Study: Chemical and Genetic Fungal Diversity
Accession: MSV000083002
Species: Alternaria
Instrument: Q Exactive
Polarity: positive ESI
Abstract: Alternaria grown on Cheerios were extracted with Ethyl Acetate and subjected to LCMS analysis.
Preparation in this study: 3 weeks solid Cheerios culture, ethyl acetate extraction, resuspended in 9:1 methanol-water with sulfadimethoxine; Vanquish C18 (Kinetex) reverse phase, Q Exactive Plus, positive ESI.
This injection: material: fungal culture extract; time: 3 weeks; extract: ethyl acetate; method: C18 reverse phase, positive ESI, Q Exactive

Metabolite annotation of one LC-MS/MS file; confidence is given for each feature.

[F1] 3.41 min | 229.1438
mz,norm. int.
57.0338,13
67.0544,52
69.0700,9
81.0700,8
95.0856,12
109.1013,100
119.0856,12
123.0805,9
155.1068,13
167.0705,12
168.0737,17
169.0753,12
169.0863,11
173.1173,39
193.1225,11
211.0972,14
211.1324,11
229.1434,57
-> C12H21O4+; most likely C12H20O4 as [M+H]+. No structure assigned. (p = 0.91).
Fragment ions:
229.1434 = C12H21O4+ (precursor)
211.1324 = C12H19O3+ (H2O lost)
193.1225 = C12H17O2+ (2 H2O lost)
173.1173 = C9H17O3+ (C3H4O lost)
169.0863 = C9H13O3+ (C3H8O lost)
167.0705 = C9H11O3+ (C3H10O lost)
155.1068 = C9H15O2+ (C3H6O2 lost)
123.0805 = C8H11O+
119.0856 = C9H11+
109.1013 = C8H13+
95.0856 = C7H11+
81.0700 = C6H9+
69.0700 = C5H9+
67.0544 = C5H7+
57.0338 = C3H5O+

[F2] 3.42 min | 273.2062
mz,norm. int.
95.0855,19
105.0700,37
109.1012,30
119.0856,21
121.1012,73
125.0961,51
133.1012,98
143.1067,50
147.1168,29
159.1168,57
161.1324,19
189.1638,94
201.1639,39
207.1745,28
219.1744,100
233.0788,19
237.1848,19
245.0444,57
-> C15H29O4+; most likely C15H28O4 as [M+H]+. No structure assigned. (p = 0.85).
Fragment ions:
237.1848 = C15H25O2+ (2 H2O lost)
219.1744 = C15H23O+ (3 H2O lost)
207.1745 = C14H23O+ (CH6O3 lost)
201.1639 = C15H21+ (H8O4 lost)
189.1638 = C14H21+ (CH8O4 lost)
161.1324 = C12H17+
159.1168 = C12H15+
147.1168 = C11H15+
143.1067 = C8H15O2+
133.1012 = C10H13+
125.0961 = C8H13O+
121.1012 = C9H13+
119.0856 = C9H11+
109.1012 = C8H13+
105.0700 = C8H9+
95.0855 = C7H11+

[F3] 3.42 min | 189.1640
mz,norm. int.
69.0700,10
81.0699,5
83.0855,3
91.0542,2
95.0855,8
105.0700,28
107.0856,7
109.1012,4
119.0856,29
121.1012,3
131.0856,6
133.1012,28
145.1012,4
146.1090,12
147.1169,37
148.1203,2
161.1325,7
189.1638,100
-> Composition C14H21+; not identified further. (p = 1.00).
Fragment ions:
189.1638 = C14H21+ (precursor)
161.1325 = C12H17+ (C2H4 lost)
147.1169 = C11H15+ (C3H6 lost)
146.1090 = C11H14+•
145.1012 = C11H13+ (C3H8 lost)
133.1012 = C10H13+ (C4H8 lost)
131.0856 = C10H11+ (C4H10 lost)
121.1012 = C9H13+ (C5H8 lost)
119.0856 = C9H11+ (C5H10 lost)
109.1012 = C8H13+ (C6H8 lost)
107.0856 = C8H11+ (C6H10 lost)
105.0700 = C8H9+ (C6H12 lost)
95.0855 = C7H11+ (C7H10 lost)
91.0542 = C7H7+ (C7H14 lost)
83.0855 = C6H11+
81.0699 = C6H9+
69.0700 = C5H9+

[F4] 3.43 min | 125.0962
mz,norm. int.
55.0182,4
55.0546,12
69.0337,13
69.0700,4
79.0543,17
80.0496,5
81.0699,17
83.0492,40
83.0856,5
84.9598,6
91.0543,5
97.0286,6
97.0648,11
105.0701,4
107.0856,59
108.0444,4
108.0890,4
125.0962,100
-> Composition C8H13O+; not identified further. Possibly formed in the source. (p = 1.00).
Fragment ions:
125.0962 = C8H13O+ (precursor)
107.0856 = C8H11+ (H2O lost)
97.0648 = C6H9O+ (C2H4 lost)
91.0543 = C7H7+ (CH6O lost)
83.0856 = C6H11+ (C2H2O lost)
83.0492 = C5H7O+ (C3H6 lost)
81.0699 = C6H9+ (C2H4O lost)
79.0543 = C6H7+ (C2H6O lost)
69.0700 = C5H9+ (C3H4O lost)
69.0337 = C4H5O+ (C4H8 lost)
55.0546 = C4H7+ (C4H6O lost)
55.0182 = C3H3O+ (C5H10 lost)

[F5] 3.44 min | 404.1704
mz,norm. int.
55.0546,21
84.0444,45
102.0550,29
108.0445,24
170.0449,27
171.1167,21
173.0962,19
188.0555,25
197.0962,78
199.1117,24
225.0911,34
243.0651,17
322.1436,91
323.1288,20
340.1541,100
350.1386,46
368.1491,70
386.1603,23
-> Composition C21H26NO7+; not identified further. (p = 1.00).
Fragment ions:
386.1603 = C21H24NO6+ (H2O lost)
368.1491 = C21H22NO5+ (2 H2O lost)
350.1386 = C21H20NO4+ (3 H2O lost)
340.1541 = C20H22NO4+ (CH2O2 + H2O lost)
323.1288 = C20H19O4+ (CH7NO3 lost)
322.1436 = C20H20NO3+ (CH6O4 lost)
243.0651 = C14H11O4+
225.0911 = C15H13O2+
199.1117 = C14H15O+
197.0962 = C14H13O+
188.0555 = C7H10NO5+
173.0962 = C12H13O+
171.1167 = C13H15+
170.0449 = C7H8NO4+
108.0445 = C6H6NO+
102.0550 = C4H8NO2+
84.0444 = C4H6NO+
55.0546 = C4H7+

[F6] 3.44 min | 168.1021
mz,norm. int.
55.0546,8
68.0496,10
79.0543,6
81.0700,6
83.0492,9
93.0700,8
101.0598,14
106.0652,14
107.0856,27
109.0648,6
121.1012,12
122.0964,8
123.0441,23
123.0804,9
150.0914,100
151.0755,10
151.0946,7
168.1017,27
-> C9H14NO2+; most likely C9H13NO2 as [M+H]+. No structure assigned. (p = 0.98).
Structure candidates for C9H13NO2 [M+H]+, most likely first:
5-pyrrol-1-ylpentanoic acid, O=C(O)CCCCn1cccc1 0.26
3-methyl-4-(1H-pyrrol-2-yl)butanoic acid, CC(CC(=O)O)Cc1ccc[nH]1 0.04
other 0.70
Fragment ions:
168.1017 = C9H14NO2+ (precursor)
151.0755 = C9H11O2+ (NH3 lost)
150.0914 = C9H12NO+ (H2O lost)
123.0804 = C8H11O+ (CH3NO lost)
123.0441 = C7H7O2+ (C2H7N lost)
122.0964 = C8H12N+ (CH2O2 lost)
109.0648 = C7H9O+ (C2H5NO lost)
107.0856 = C8H11+ (CH3NO2 lost)
106.0652 = C7H8N+ (C2H6O2 lost)
101.0598 = C5H9O2+ (C4H5N lost)
93.0700 = C7H9+ (C2H5NO2 lost)
83.0492 = C5H7O+ (C4H7NO lost)
81.0700 = C6H9+ (C3H5NO2 lost)
79.0543 = C6H7+ (C3H7NO2 lost)
68.0496 = C4H6N+
55.0546 = C4H7+

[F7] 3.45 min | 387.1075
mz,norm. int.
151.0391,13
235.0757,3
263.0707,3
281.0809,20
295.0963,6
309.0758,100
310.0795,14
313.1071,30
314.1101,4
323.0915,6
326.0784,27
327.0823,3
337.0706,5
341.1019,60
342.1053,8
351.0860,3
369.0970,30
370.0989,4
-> C20H19O8+; most likely C20H18O8 as [M+H]+. No structure assigned. (p = 0.98).
Fragment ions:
369.0970 = C20H17O7+ (H2O lost)
341.1019 = C19H17O6+ (CH2O2 lost)
337.0706 = C19H13O6+ (CH6O2 lost)
326.0784 = C18H14O6+•
323.0915 = C19H15O5+ (CH2O2 + H2O lost)
313.1071 = C18H17O5+ (C2H2O3 lost)
309.0758 = C18H13O5+ (C2H6O3 lost)
295.0963 = C18H15O4+ (C2H4O4 lost)
281.0809 = C17H13O4+
151.0391 = C8H7O3+

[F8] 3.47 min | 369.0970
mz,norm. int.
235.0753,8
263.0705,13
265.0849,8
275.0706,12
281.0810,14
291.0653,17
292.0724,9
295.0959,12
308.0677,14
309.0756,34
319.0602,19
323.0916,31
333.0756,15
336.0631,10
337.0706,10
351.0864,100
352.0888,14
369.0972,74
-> Composition C20H17O7+; not identified further. (p = 1.00) Possibly an in-source product of F7.
Fragment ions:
369.0972 = C20H17O7+ (precursor)
351.0864 = C20H15O6+ (H2O lost)
337.0706 = C19H13O6+ (CH4O lost)
333.0756 = C20H13O5+ (2 H2O lost)
323.0916 = C19H15O5+ (CH2O2 lost)
319.0602 = C19H11O5+ (CH6O2 lost)
309.0756 = C18H13O5+ (C2H4O2 lost)
308.0677 = C18H12O5+•
295.0959 = C18H15O4+ (C2H2O3 lost)
291.0653 = C18H11O4+ (C2H6O3 lost)
281.0810 = C17H13O4+ (C3H4O3 lost)
275.0706 = C18H11O3+ (C2H6O4 lost)
265.0849 = C17H13O3+
263.0705 = C17H11O3+
235.0753 = C16H11O2+

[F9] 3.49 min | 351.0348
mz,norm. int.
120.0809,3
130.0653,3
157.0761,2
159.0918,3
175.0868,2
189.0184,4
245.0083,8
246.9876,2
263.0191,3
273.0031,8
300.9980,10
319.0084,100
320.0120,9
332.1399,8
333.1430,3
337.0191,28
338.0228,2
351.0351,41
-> C15H11O10+; most likely C15H10O10 as [M+H]+. No structure assigned. (p = 0.95).
Fragment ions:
351.0351 = C15H11O10+ (precursor)
337.0191 = C14H9O10+ (CH2 lost)

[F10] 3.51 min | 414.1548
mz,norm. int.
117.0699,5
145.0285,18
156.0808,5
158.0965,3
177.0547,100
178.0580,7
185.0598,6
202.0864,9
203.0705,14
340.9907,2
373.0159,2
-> Composition C22H24NO7+; not identified further. Class: Cinnamic acids and derivatives. (p = 0.95).
Fragment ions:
203.0705 = C12H11O3+
202.0864 = C12H12NO2+
185.0598 = C12H9O2+
177.0547 = C10H9O3+
156.0808 = C11H10N+
145.0285 = C9H5O2+
117.0699 = C9H9+

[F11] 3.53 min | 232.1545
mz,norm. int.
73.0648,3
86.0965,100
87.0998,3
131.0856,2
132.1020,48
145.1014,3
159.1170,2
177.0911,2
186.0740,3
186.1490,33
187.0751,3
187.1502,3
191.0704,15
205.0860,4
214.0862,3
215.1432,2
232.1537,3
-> Composition C11H22NO4+; not identified further. Class: Carboxylic acids and derivatives. (p = 1.00).
Fragment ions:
232.1537 = C11H22NO4+ (precursor)
186.1490 = C10H20NO2+ (CH2O2 lost)
132.1020 = C6H14NO2+
86.0965 = C5H12N+

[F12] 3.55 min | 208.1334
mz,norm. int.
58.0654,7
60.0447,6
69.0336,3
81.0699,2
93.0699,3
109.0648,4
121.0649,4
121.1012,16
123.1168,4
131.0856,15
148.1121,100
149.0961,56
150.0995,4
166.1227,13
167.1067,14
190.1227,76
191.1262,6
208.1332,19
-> Composition C12H18NO2+; not identified further. (p = 1.00).
Fragment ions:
208.1332 = C12H18NO2+ (precursor)
190.1227 = C12H16NO+ (H2O lost)
167.1067 = C10H15O2+ (C2H3N lost)
166.1227 = C10H16NO+ (C2H2O lost)
149.0961 = C10H13O+ (C2H5NO lost)
148.1121 = C10H14N+ (C2H4O2 lost)
131.0856 = C10H11+ (C2H7NO2 lost)
121.1012 = C9H13+ (C3H5NO2 lost)
109.0648 = C7H9O+ (C5H9NO lost)
60.0447 = C2H6NO+
58.0654 = C3H8N+
